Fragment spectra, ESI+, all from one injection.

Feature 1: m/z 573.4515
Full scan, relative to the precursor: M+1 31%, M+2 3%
277.2139 999 C18H29O2+
459.3438 911 C29H47O4+
573.4481 893 C36H61O5+ (precursor)
555.4366 865 C36H59O4+
399.3228 689 C27H43O2+
417.3344 559 C27H45O3+
139.1107 552 C9H15O+
387.3237 519 C26H43O2+
95.0849 387 C7H11+
147.1160 336 C11H15+
537.4273 329 C36H57O3+
291.2297 290 C19H31O2+
81.0693 275 C6H9+
97.1004 232 C7H13+
161.1311 222 C12H17+
133.1004 206 C10H13+
432.3583 205 C28H48O3+•
149.1312 188 C11H17+
109.1003 182 C8H13+
217.1941 181 C16H25+
93.0690 180 C7H9+
457.3633 175 C30H49O3+
What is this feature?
Tentative composition C36H61O5+. Confidence 0.65. Elutes at 6.4 min. CE 27.

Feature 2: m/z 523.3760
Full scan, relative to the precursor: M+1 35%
463.3514 999 C30H48NaO2+
523.3723 280 C32H52NaO4+ (precursor)
184.0722 25
What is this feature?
Ion C32H52NaO4+, likely [M+Na]+ of C32H52O4; structure open. Confidence 0.94. Elutes at 6.3 min. CE 27.

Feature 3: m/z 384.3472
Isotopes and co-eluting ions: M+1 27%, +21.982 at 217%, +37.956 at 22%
338.3392 999 C22H44NO+
321.3129 401 C22H41O+
303.3024 350 C22H39+
97.1006 211 C7H13+
95.0850 172 C7H11+
111.1162 153 C8H15+
135.1158 146 C10H15+
83.0851 145 C6H11+
149.1314 143 C11H17+
121.1005 117 C9H13+
109.1006 112 C8H13+
114.0907 98 C6H12NO+
81.0694 89 C6H9+
123.1161 88 C9H15+
177.1626 82 C13H21+
128.1061 76 C7H14NO+
100.0752 75 C5H10NO+
163.1469 74 C12H19+
125.0949 64 C8H13O+
125.1315 64 C9H17+
111.0796 61 C7H11O+
97.0640 54 C6H9O+
Best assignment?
Ion C23H46NO3+, likely [M+H]+ of C23H45NO3; structure open. Confidence 0.93. Elutes at 6.5 min. CE 27.
Possible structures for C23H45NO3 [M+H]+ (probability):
- 23-amino-23-oxotricosanoic acid, NC(=O)CCCCCCCCCCCCCCCCCCCCCC(=O)O: 13%
- not listed: 87%

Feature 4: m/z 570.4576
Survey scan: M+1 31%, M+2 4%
133.0850 999 C6H13O3+
89.0592 731 C4H9O2+
371.2240 332 C16H35O9+
177.1109 312 C8H17O4+
221.1372 66 C10H21O5+
283.1732 53 C12H27O7+
307.7097 38
157.0573 35
209.2473 34
327.1996 34
225.8842 34
116.0182 33
424.4880 33
135.9664 32
215.8923 31
Best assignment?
Ion C29H64NO9+, likely [M+NH4]+ of C29H60O9; structure open. Class: Organooxygen compounds. Confidence 0.94. Elutes at 6.4 min. CE 27.
Possible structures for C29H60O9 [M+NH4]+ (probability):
- CCCCCCCCCCCC(C)OCCOCCOCCOCCOCCOCCOCCOCCO: 26%
- CCCCCCCCCCCCCOCCOCCOCCOCCOCCOCCOCCOCCO: 14%
- CCCCCCCCCCC(CC)OCCOCCOCCOCCOCCOCCOCCOCCO (in silico): 4%
- CCCCCCC(CCCCCC)OCCOCCOCCOCCOCCOCCOCCOCCO (in silico): 3%
- not listed: 53%

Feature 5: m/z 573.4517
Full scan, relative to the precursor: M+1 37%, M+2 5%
573.4479 999 C36H61O5+ (precursor)
277.2140 761 C18H29O2+
555.4376 588 C36H59O4+
139.1108 575 C9H15O+
459.3419 533
399.3230 498 C27H43O2+
417.3331 483 C27H45O3+
147.1157 376 C11H15+
291.2299 309 C19H31O2+
133.1000 288 C10H13+
135.1156 250 C10H15+
387.3236 245 C26H43O2+
121.1004 209 C9H13+
81.0694 201 C6H9+
161.1310 195 C12H17+
537.4282 192 C36H57O3+
217.1942 169 C16H25+
123.1160 169 C9H15+
97.1006 168 C7H13+
173.1315 155 C13H17+
83.0850 141 C6H11+
93.0692 137 C7H9+
Best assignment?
Tentative composition C36H61O5+. Confidence 0.65. Elutes at 6.5 min. CE 27.

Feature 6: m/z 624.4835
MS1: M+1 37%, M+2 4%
277.2142 999 C18H29O2+
189.1108 246 C9H17O4+
95.0850 210 C7H11+
151.1108 206 C10H15O+
295.2248 195 C18H31O3+
161.1314 187 C12H17+
125.0952 183 C8H13O+
135.1159 168 C10H15+
195.1367 162 C12H19O2+
259.2035 159 C18H27O+
149.1316 154 C11H17+
121.1004 131 C9H13+
139.1111 125 C9H15O+
147.1161 123 C11H15+
107.0850 121 C8H11+
97.1004 117 C7H13+
99.0797 116 C6H11O+
93.0692 115 C7H9+
81.0692 114 C6H9+
133.1001 114 C10H13+
109.1004 112 C8H13+
163.1105 101 C11H15O+
Best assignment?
Tentative composition C36H66NO7+. Confidence 0.51. Elutes at 6.5 min. CE 27.

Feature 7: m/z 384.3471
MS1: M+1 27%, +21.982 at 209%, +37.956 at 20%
338.3392 999 C22H44NO+
321.3129 447 C22H41O+
303.3024 389 C22H39+
97.1007 245 C7H13+
83.0851 172 C6H11+
149.1315 153 C11H17+
95.0850 151 C7H11+
135.1158 146 C10H15+
111.1162 142 C8H15+
109.1006 139 C8H13+
81.0695 125 C6H9+
114.0907 102 C6H12NO+
121.1005 94 C9H13+
163.1472 93 C12H19+
100.0751 87 C5H10NO+
123.1159 86 C9H15+
128.1061 80 C7H14NO+
125.0953 72 C8H13O+
125.1317 72 C9H17+
111.0797 67 C7H11O+
177.1624 60 C13H21+
107.0847 56 C8H11+
Annotation?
Ion C23H46NO3+, likely [M+H]+ of C23H45NO3; structure open. Confidence 0.98. Elutes at 6.4 min. CE 27.
Possible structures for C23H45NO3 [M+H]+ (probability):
- 23-amino-23-oxotricosanoic acid, NC(=O)CCCCCCCCCCCCCCCCCCCCCC(=O)O: 14%
- not listed: 86%

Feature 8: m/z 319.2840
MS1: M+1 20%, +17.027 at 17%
103.0747 999 C5H11O2+
85.1006 789 C6H13+
83.0849 167 C6H11+
97.1004 150 C7H13+
89.0590 118
147.0791 115
204.1947 83
99.0559 77
124.1515 69
159.9303 68
What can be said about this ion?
Ion C18H39O4+, likely [M+H]+ of C18H38O4; structure open. Confidence 0.94. Elutes at 6.4 min. CE 27.
Possible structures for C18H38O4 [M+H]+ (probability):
- 1-[2-[2-(2-methoxyethoxy)ethoxy]ethoxy]undecane, CCCCCCCCCCCOCCOCCOCCOC: 11%
- not listed: 89%

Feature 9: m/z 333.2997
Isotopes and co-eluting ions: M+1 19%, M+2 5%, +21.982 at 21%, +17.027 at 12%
85.1007 999 C6H13+
117.0901 184 C6H13O2+
89.0591 137
96.0939 97
303.0024 96
212.8730 94
85.0642 86 C5H9O+
Annotation?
Ion C19H41O4+, likely [M+H]+ of C19H40O4; structure open. Confidence 0.94. Elutes at 6.4 min. CE 27.
Possible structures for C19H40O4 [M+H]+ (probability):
- 1-[1-(1-decoxypropan-2-yloxy)propan-2-yloxy]propan-2-ol, CCCCCCCCCCOCC(C)OCC(C)OCC(C)O: 26%
- 2-[2-(2-tridecoxyethoxy)ethoxy]ethanol, CCCCCCCCCCCCCOCCOCCOCCO: 11%
- CC(CO)OCC(C)OCC(C)OC(C)(C)C(C)CC(C)(C)C: 3%
- not listed: 60%

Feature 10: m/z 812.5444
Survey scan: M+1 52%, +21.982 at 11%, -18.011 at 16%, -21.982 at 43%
184.0720 999 C5H15NO4P+
812.5396 40 C44H79NO10P+ (precursor)
629.4710 30
86.0957 27
124.9991 24
What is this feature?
Composition C44H79NO10P+; not identified further. Class: Glycerophospholipids. Confidence 0.97. Elutes at 6.5 min. CE 27.

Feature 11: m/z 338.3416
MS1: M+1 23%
338.3393 999 C22H44NO+ (precursor)
97.1007 956 C7H13+
83.0851 687 C6H11+
303.3026 677 C22H39+
95.0850 666 C7H11+
321.3127 601 C22H41O+
135.1161 572 C10H15+
111.1162 520 C8H15+
81.0695 512 C6H9+
109.1006 487 C8H13+
121.1005 476 C9H13+
149.1315 451 C11H17+
114.0908 373 C6H12NO+
111.0798 308 C7H11O+
100.0751 307 C5H10NO+
107.0849 271 C8H11+
123.1161 252 C9H15+
163.1471 232 C12H19+
128.1062 232 C7H14NO+
97.0642 230 C6H9O+
125.0952 213 C8H13O+
85.1008 209 C6H13+
Annotation?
Composition C22H44NO+; not identified further. May be an in-source fragment. Confidence 1.00. Elutes at 6.5 min. CE 27.

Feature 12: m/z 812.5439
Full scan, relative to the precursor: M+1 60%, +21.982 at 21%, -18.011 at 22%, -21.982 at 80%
184.0720 999 C5H15NO4P+
629.4686 104
812.5421 43 C44H79NO10P+ (precursor)
86.0958 41 C5H12N+
753.4635 39
What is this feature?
Composition C44H79NO10P+; not identified further. Class: Glycerophospholipids. Confidence 0.97. Elutes at 6.4 min. CE 27.

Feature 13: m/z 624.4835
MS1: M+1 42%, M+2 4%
277.2142 999 C18H29O2+
151.1107 223 C10H15O+
295.2245 213 C18H31O3+
161.1313 205 C12H17+
189.1109 185 C9H17O4+
139.1108 179 C9H15O+
135.1160 178 C10H15+
125.0954 162 C8H13O+
259.2037 151 C18H27O+
149.1316 144 C11H17+
195.1366 135 C12H19O2+
121.1003 134 C9H13+
93.0694 133 C7H9+
81.0694 132 C6H9+
133.1003 130 C10H13+
95.0850 127 C7H11+
241.1935 124 C18H25+
99.0799 116 C6H11O+
107.0848 115 C8H11+
97.1006 115 C7H13+
163.1107 113 C11H15O+
147.1157 106 C11H15+
What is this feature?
Tentative composition C36H66NO7+. Confidence 0.51. Elutes at 6.3 min. CE 27.

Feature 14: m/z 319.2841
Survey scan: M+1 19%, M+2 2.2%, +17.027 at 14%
103.0748 999 C5H11O2+
85.1007 517 C6H13+
83.0849 169 C6H11+
97.1005 88 C7H13+
133.1000 82 C10H13+
177.8649 77
305.1508 66
102.8499 65
110.9137 64
286.7014 62
196.0966 61
131.0731 58
310.2498 57
125.0958 56 C8H13O+
131.8247 54
What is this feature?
Ion C18H39O4+, likely [M+H]+ of C18H38O4; structure open. Class: Organooxygen compounds. Confidence 0.92. Elutes at 6.5 min. CE 27.
Possible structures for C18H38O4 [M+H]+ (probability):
- 1-[2-[2-(2-methoxyethoxy)ethoxy]ethoxy]undecane, CCCCCCCCCCCOCCOCCOCCOC: 11%
- not listed: 89%

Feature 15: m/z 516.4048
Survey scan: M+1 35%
147.1159 999 C11H15+
81.0695 981 C6H9+
121.1004 968 C9H13+
159.1158 937 C12H15+
95.0850 860 C7H11+
161.1315 850 C12H17+
119.0848 806 C9H11+
149.1316 779 C11H17+
173.1313 755 C13H17+
109.1006 739 C8H13+
189.1626 702 C14H21+
133.1003 686 C10H13+
201.1623 648 C15H21+
215.1778 644 C16H23+
105.0693 627 C8H9+
107.0849 603 C8H11+
187.1469 603 C14H19+
135.1160 600 C10H15+
175.1470 542 C13H19+
145.1002 536 C11H13+
93.0694 534 C7H9+
123.1161 520 C9H15+
What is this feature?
Ion C32H54NO4+, likely [M+NH4]+ of C32H50O4; structure open. Confidence 0.92. Elutes at 6.5 min. CE 27.

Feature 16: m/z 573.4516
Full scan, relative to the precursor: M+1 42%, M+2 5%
459.3442 999 C29H47O4+
555.4374 786 C36H59O4+
573.4490 734 C36H61O5+ (precursor)
277.2138 625 C18H29O2+
399.3234 563 C27H43O2+
387.3225 487 C26H43O2+
417.3329 465 C27H45O3+
291.2300 341 C19H31O2+
537.4264 328 C36H57O3+
95.0849 327 C7H11+
149.1312 294 C11H17+
81.0693 241 C6H9+
137.1310 238 C10H17+
133.1003 214 C10H13+
135.1159 206 C10H15+
107.0848 203 C8H11+
255.2085 188 C19H27+
97.1005 186 C7H13+
385.3458 185
111.1159 179 C8H15+
78.9481 173
147.1156 166 C11H15+
What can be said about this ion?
Tentative composition C36H61O5+. Confidence 0.65. Elutes at 6.3 min. CE 27.

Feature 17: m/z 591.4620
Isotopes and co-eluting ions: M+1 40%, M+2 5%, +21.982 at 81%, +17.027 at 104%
459.3427 999 C29H47O4+
277.2145 407 C18H29O2+
279.2303 407 C18H31O2+
555.4394 385 C36H59O4+
387.3239 373 C26H43O2+
463.3532 341
573.4474 327 C36H61O5+
441.3343 282
523.3739 274
455.1688 265
537.4276 246 C36H57O3+
439.3539 240
161.1316 220 C12H17+
99.0799 220 C6H11O+
293.2091 215 C18H29O3+
164.9195 212
457.3652 212 C30H49O3+
95.0849 206 C7H11+
291.2287 206
81.0695 197 C6H9+
343.2626 191
327.2299 186
Best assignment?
Tentative composition C36H63O6+. Confidence 0.89. Elutes at 6.4 min. CE 27.

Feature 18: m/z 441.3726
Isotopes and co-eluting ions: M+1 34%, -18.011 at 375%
95.0850 999 C7H11+
135.1159 973 C10H15+
109.1005 951 C8H13+
149.1314 752 C11H17+
107.0848 638 C8H11+
159.1156 611 C12H15+
147.1156 579 C11H15+
121.1002 548 C9H13+
133.1003 528 C10H13+
175.1469 492 C13H19+
93.0692 441 C7H9+
119.0845 439 C9H11+
81.0693 427 C6H9+
423.3594 407 C30H47O+
163.1467 402 C12H19+
123.1158 396 C9H15+
441.3708 345 C30H49O2+ (precursor)
177.1624 340 C13H21+
173.1316 330 C13H17+
133.0851 318
161.1313 315 C12H17+
95.0485 307 C6H7O+
What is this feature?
Composition C30H49O2+; not identified further. Class: Prenol lipids. Confidence 1.00. Elutes at 6.5 min. CE 27.

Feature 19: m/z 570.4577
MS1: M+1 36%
133.0850 999 C6H13O3+
89.0592 679 C4H9O2+
371.2246 383 C16H35O9+
177.1107 259 C8H17O4+
327.1993 61 C14H31O8+
283.1727 60 C12H27O7+
570.4536 52 C29H64NO9+ (precursor)
221.1366 51 C10H21O5+
239.1468 41 C10H23O6+
304.7554 35
324.0052 34
143.9257 31
82.9382 31
319.8165 31
281.2608 28
82.1017 28
Annotation?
Ion C29H64NO9+, likely [M+NH4]+ of C29H60O9; structure open. Confidence 0.94. Elutes at 6.5 min. CE 27.
Possible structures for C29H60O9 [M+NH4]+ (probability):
- CCCCCCCCCCCC(C)OCCOCCOCCOCCOCCOCCOCCOCCO: 26%
- CCCCCCCCCCCCCOCCOCCOCCOCCOCCOCCOCCOCCO: 14%
- CCCCCCCCCCC(CC)OCCOCCOCCOCCOCCOCCOCCOCCO (in silico): 4%
- CCCCCCC(CCCCCC)OCCOCCOCCOCCOCCOCCOCCOCCO (in silico): 3%
- not listed: 53%

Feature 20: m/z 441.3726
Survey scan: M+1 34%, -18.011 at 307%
109.1006 999 C8H13+
95.0850 940 C7H11+
135.1159 833 C10H15+
149.1314 753 C11H17+
121.1004 692 C9H13+
107.0849 687 C8H11+
123.1161 622 C9H15+
147.1159 557 C11H15+
161.1314 494 C12H17+
81.0695 482 C6H9+
441.3699 479 C30H49O2+ (precursor)
133.1003 393 C10H13+
93.0694 390 C7H9+
175.1469 386 C13H19+
119.0847 372 C9H11+
423.3585 343 C30H47O+
163.1470 336 C12H19+
159.1158 323 C12H15+
201.1625 299 C15H21+
189.1622 294 C14H21+
145.1005 276 C11H13+
105.0692 274 C8H9+
What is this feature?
Composition C30H49O2+; not identified further. Class: Prenol lipids. Confidence 1.00. Elutes at 6.3 min. CE 27.

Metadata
Species: Helicoverpa armigera
Acquired on: Thermo Fusion Tribrid Orbitrap
Study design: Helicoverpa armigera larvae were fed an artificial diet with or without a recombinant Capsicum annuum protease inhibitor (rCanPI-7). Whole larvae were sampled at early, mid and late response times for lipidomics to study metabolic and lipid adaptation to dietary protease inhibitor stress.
Run details: medium: artificial diet; time: early response (0.5-6 h); material: whole larvae; method: positive mode; treatment: artificial diet (control)
Title: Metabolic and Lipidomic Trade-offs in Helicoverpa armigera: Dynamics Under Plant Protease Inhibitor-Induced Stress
